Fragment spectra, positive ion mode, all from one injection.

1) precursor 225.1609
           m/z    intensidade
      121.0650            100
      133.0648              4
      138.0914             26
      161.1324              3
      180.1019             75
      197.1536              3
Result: Ion formula C12H21N2O2+; adduct and structure open. Likely class: Phenols. tR 3.0 min.
Possible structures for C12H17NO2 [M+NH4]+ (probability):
- C4 0 N-Acyl Tyramine, CCCC(=O)NCCc1ccc(O)cc1: 0.20
- not listed: 0.80
Peak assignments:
- 180.1019: C10H14NO2+ (C2H7N lost)
- 138.0914: C8H12NO+ (C4H9NO lost)
- 121.0650: C8H9O+ (C4H12N2O lost)

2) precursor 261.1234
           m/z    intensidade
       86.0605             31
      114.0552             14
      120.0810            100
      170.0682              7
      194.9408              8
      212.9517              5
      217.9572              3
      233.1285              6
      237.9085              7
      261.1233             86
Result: Level 3: C14H16N2O3 | [M+H]+ | cyclo(Phe-4-Hyp) or isomer | O=C1NC(Cc2ccccc2)C(=O)N2CC(O)CC12 Alternative with the same formula: cyclo(-L-Phe-D-6-Hyp) (O=C1C(Cc2ccccc2)NC(=O)C2(O)CCCN12). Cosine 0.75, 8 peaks. tR 3.2 min.
Peak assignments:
- 261.1233: C14H17N2O3+ (precursor)
- 233.1285: C13H17N2O2+ (CO lost)
- 120.0810: C8H10N+ (C6H7NO3 lost)
- 114.0552: C5H8NO2+ (C9H9NO lost)

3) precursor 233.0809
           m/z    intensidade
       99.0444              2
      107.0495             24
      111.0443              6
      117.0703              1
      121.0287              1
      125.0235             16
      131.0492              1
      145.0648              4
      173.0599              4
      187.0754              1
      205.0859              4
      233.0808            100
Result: Ion C13H13O4+, likely [M+H]+ of C13H12O4; structure open. tR 4.8 min.
Possible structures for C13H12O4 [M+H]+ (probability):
- Zoumbericin B, COc1cc(Cc2cccc(O)c2)oc(=O)c1: 0.10
- COC1=CC(=O)OC(=Cc2ccc(O)cc2)C1 (in silico): 0.04
- not listed: 0.86
Peak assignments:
- 233.0808: C13H13O4+ (precursor)
- 205.0859: C12H13O3+ (CO lost)
- 187.0754: C12H11O2+ (CH2O2 lost)
- 173.0599: C11H9O2+ (C2H4O2 lost)
- 145.0648: C10H9O+ (C3H4O3 lost)
- 131.0492: C9H7O+ (C4H6O3 lost)
- 125.0235: C6H5O3+ (C7H8O lost)
- 121.0287: C7H5O2+ (C6H8O2 lost)
- 117.0703: C9H9+ (C4H4O4 lost)
- 111.0443: C6H7O2+ (C7H6O2 lost)
- 107.0495: C7H7O+ (C6H6O3 lost)
- 99.0444: C5H7O2+ (C8H6O2 lost)

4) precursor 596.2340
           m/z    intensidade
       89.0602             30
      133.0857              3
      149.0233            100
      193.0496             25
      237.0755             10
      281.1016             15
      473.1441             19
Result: Ion C28H38NO13+, likely [M+NH4]+ of C28H34O13; structure open. tR 5.1 min.
Possible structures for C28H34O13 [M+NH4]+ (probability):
- O=C(OCCOCCO)c1ccccc1C(=O)OCCOCCOC(=O)c1ccccc1C(=O)OCCOCCO: 0.14
- not listed: 0.86
Peak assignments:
- 281.1016: C14H17O6+
- 237.0755: C12H13O5+
- 193.0496: C10H9O4+
- 149.0233: C8H5O3+
- 89.0602: C4H9O2+

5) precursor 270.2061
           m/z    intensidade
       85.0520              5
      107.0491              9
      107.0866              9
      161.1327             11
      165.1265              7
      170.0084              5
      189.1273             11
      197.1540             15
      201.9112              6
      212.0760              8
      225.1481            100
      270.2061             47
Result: Ion formula C15H28NO3+; adduct and structure open. tR 5.5 min.
Peak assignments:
- 270.2061: C15H28NO3+ (precursor)
- 225.1481: C13H21O3+ (C2H7N lost)
- 197.1540: C12H21O2+ (C3H7NO lost)
- 189.1273: C13H17O+ (C2H11NO2 lost)
- 161.1327: C12H17+ (C3H11NO3 lost)
- 107.0866: C8H11+ (C7H17NO3 lost)
- 107.0491: C7H7O+ (C8H21NO2 lost)

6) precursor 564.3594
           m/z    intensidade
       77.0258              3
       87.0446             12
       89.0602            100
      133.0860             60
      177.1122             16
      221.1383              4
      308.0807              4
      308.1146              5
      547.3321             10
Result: Formula C24H50O13, ion [M+NH4]+. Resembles dodecaethylene glycol (O(CCO)CCOCCOCCOCCOCCOCCOCCOCCOCCOCCOCCO) but not peak for peak; possibly an isomer. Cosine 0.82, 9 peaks. tR 3.5 min.
Peak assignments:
- 547.3321: C24H51O13+ (NH3 lost)
- 221.1383: C10H21O5+
- 177.1122: C8H17O4+
- 133.0860: C6H13O3+
- 89.0602: C4H9O2+
- 87.0446: C4H7O2+

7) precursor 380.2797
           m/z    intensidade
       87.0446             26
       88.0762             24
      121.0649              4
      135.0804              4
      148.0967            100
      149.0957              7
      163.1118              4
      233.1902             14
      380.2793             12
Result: Tentative composition C22H38NO4+. tR 5.4 min.
Peak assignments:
- 380.2793: C22H38NO4+ (precursor)
- 233.1902: C16H25O+ (C6H13NO3 lost)
- 149.0957: C10H13O+
- 148.0967: C6H14NO3+
- 135.0804: C9H11O+
- 88.0762: C4H10NO+
- 87.0446: C4H7O2+

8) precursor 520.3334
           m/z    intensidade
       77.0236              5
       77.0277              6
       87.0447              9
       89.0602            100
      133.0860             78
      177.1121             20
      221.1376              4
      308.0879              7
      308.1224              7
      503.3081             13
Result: Tentative: undecaethylene glycol (C22H46O12, [M+NH4]+), OCCOCCOCCOCCOCCOCCOCCOCCOCCOCCOCCO, or a close isomer. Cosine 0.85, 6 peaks. tR 3.6 min.
Peak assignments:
- 503.3081: C22H47O12+ (NH3 lost)
- 177.1121: C8H17O4+
- 133.0860: C6H13O3+
- 89.0602: C4H9O2+
- 87.0447: C4H7O2+

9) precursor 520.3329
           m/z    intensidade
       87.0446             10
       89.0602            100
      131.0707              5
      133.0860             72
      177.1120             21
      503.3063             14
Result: C22H46O12, seen as [M+NH4]+. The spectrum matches undecaethylene glycol, OCCOCCOCCOCCOCCOCCOCCOCCOCCOCCOCCO (MSI level 2). A positional isomer or stereoisomer could give the same spectrum. (Organooxygen compounds). tR 3.4 min.
Peak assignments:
- 503.3063: C22H47O12+ (NH3 lost)
- 177.1120: C8H17O4+
- 133.0860: C6H13O3+
- 131.0707: C6H11O3+
- 89.0602: C4H9O2+
- 87.0446: C4H7O2+

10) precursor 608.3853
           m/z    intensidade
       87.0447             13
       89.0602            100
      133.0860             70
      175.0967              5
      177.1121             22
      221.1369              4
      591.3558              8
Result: C26H54O14, [M+NH4]+: HO-PEG13-OH or an isomer (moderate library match). OCCOCCOCCOCCOCCOCCOCCOCCOCCOCCOCCOCCOCCO. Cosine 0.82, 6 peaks. tR 3.6 min.
Peak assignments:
- 177.1121: C8H17O4+
- 133.0860: C6H13O3+
- 89.0602: C4H9O2+
- 87.0447: C4H7O2+

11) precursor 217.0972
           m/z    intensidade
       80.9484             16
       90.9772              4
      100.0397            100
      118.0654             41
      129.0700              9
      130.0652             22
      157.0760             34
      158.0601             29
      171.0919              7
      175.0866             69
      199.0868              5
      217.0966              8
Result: Ion formula C12H13N2O2+; adduct and structure open. tR 3.7 min.
Peak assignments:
- 217.0966: C12H13N2O2+ (precursor)
- 199.0868: C12H11N2O+ (H2O lost)
- 175.0866: C10H11N2O+ (C2H2O lost)
- 171.0919: C11H11N2+ (CH2O2 lost)
- 158.0601: C10H8NO+ (C2H5NO lost)
- 157.0760: C10H9N2+ (C2H4O2 lost)
- 130.0652: C9H8N+ (C3H5NO2 lost)
- 129.0700: C10H9+ (C2H4N2O2 lost)
- 118.0654: C8H8N+ (C4H5NO2 lost)
- 100.0397: C4H6NO2+ (C8H7N lost)

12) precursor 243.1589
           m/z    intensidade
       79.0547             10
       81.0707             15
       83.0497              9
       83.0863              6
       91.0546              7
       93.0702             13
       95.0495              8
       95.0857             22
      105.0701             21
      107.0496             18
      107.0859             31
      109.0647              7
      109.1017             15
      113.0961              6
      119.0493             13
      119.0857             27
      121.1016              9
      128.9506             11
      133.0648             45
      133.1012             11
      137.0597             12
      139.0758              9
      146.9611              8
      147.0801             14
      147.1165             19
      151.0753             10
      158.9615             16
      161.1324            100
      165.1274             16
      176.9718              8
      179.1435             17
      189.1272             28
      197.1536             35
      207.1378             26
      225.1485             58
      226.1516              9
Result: Ion C13H23O4+, likely [M+H]+ of C13H22O4; structure open. tR 4.1 min.
Peak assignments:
- 225.1485: C13H21O3+ (H2O lost)
- 207.1378: C13H19O2+ (2 H2O lost)
- 197.1536: C12H21O2+ (CH2O2 lost)
- 189.1272: C13H17O+ (3 H2O lost)
- 179.1435: C12H19O+ (CH2O2 + H2O lost)
- 165.1274: C11H17O+ (C2H6O3 lost)
- 161.1324: C12H17+ (CH6O4 lost)
- 147.1165: C11H15+ (C2H8O4 lost)
- 147.0801: C10H11O+ (C3H12O3 lost)
- 139.0758: C8H11O2+ (C5H12O2 lost)
- 133.1012: C10H13+ (C3H10O4 lost)
- 133.0648: C9H9O+ (C4H14O3 lost)
- 121.1016: C9H13+ (C4H10O4 lost)
- 119.0857: C9H11+ (C4H12O4 lost)
- 119.0493: C8H7O+ (C5H16O3 lost)
- 113.0961: C7H13O+ (C6H10O3 lost)
- 109.1017: C8H13+ (C5H10O4 lost)
- 109.0647: C7H9O+ (C6H14O3 lost)
- 107.0859: C8H11+ (C5H12O4 lost)
- 107.0496: C7H7O+ (C6H16O3 lost)
- 105.0701: C8H9+ (C5H14O4 lost)
- 95.0857: C7H11+ (C6H12O4 lost)
- 95.0495: C6H7O+ (C7H16O3 lost)
- 93.0702: C7H9+ (C6H14O4 lost)
- 91.0546: C7H7+ (C6H16O4 lost)
- 83.0863: C6H11+ (C7H12O4 lost)
- 83.0497: C5H7O+ (C8H16O3 lost)
- 81.0707: C6H9+ (C7H14O4 lost)
- 79.0547: C6H7+ (C7H16O4 lost)

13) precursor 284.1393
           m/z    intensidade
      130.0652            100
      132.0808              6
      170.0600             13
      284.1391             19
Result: [M+H]+, C16H17N3O2, O=C1NC(Cc2c[nH]c3ccccc23)C(=O)N2CCCC12, cyclo(L-Trp-L-Pro) [level 2]. (Organic acids and derivatives / Carboxylic acids and derivatives). tR 3.9 min.
Peak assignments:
- 284.1391: C16H18N3O2+ (precursor)
- 170.0600: C11H8NO+ (C5H10N2O lost)
- 132.0808: C9H10N+ (C7H8N2O2 lost)
- 130.0652: C9H8N+ indolylmethyl (quinolinium)

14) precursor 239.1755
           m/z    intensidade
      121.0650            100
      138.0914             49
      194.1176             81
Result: Ion C13H23N2O2+, likely [M+NH4]+ of C13H19NO2; structure open. tR 3.4 min.
Possible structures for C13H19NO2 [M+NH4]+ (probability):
- CCC(C)C(=O)NCCc1ccc(O)cc1: 0.13
- C5:0 Tyramine, CCCCC(=O)NCCc1ccc(O)cc1: 0.08
- N-[2-(4-hydroxyphenyl)ethyl]-3-methylbutanamide, CC(C)CC(=O)NCCc1ccc(O)cc1: 0.06
- not listed: 0.73
Peak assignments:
- 194.1176: C11H16NO2+ (C2H7N lost)
- 138.0914: C8H12NO+ (C5H11NO lost)
- 121.0650: C8H9O+ (C5H14N2O lost)

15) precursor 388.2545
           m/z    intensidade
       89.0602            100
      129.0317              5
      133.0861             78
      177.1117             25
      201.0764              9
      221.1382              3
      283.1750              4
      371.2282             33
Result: Octaethylene glycol, OCCOCCOCCOCCOCCOCCOCCOCCO; C16H34O9, [M+NH4]+. No standard was run. Likely class: Organooxygen compounds. tR 3.0 min.
Possible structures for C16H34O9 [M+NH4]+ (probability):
- Octaethylene glycol, OCCOCCOCCOCCOCCOCCOCCOCCO: 0.91
- not listed: 0.09
Peak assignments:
- 371.2282: C16H35O9+ (NH3 lost)
- 283.1750: C12H27O7+ (C4H11NO2 lost)
- 201.0764: C9H13O5+ (C7H25NO4 lost)
- 177.1117: C8H17O4+
- 133.0861: C6H13O3+
- 89.0602: C4H9O2+

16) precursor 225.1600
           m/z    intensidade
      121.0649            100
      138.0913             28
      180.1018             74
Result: Ion formula C12H21N2O2+; adduct and structure open. Likely class: Phenols. tR 2.9 min.
Possible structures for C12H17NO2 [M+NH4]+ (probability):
- C4 0 N-Acyl Tyramine, CCCC(=O)NCCc1ccc(O)cc1: 0.20
- not listed: 0.80
Peak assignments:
- 180.1018: C10H14NO2+ (C2H7N lost)
- 138.0913: C8H12NO+ (C4H9NO lost)
- 121.0649: C8H9O+ (C4H12N2O lost)

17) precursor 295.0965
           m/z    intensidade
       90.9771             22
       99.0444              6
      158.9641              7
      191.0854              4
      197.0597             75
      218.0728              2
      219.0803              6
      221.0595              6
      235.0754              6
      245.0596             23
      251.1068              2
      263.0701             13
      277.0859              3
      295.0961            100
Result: Ion formula C18H15O4+; adduct and structure open. tR 6.0 min.
Peak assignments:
- 295.0961: C18H15O4+ (precursor)
- 277.0859: C18H13O3+ (H2O lost)
- 263.0701: C17H11O3+ (CH4O lost)
- 245.0596: C17H9O2+ (CH6O2 lost)
- 235.0754: C16H11O2+ (C2H4O2 lost)
- 221.0595: C15H9O2+ (C3H6O2 lost)
- 219.0803: C16H11O+ (C2H4O3 lost)
- 197.0597: C13H9O2+ (C5H6O2 lost)
- 191.0854: C15H11+ (C3H4O4 lost)
- 99.0444: C5H7O2+ (C13H8O2 lost)

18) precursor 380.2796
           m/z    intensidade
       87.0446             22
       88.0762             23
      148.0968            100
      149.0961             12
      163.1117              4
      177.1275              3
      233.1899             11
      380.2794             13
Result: Ion formula C22H38NO4+; adduct and structure open. tR 5.3 min.
Peak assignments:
- 380.2794: C22H38NO4+ (precursor)
- 233.1899: C16H25O+ (C6H13NO3 lost)
- 163.1117: C11H15O+
- 149.0961: C10H13O+
- 148.0968: C6H14NO3+
- 88.0762: C4H10NO+
- 87.0446: C4H7O2+

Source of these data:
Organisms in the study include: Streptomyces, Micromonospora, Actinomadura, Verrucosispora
Mass spectrometer: Q Exactive
Study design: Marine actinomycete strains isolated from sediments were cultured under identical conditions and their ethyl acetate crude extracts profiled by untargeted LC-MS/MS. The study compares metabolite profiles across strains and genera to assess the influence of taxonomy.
Time: 7 days
Extract: ethyl acetate
Method: Q Exactive, C18, positive mode
Medium: medium A1
Strain: PTE-050
Material: bacterial culture crude extract
Dataset: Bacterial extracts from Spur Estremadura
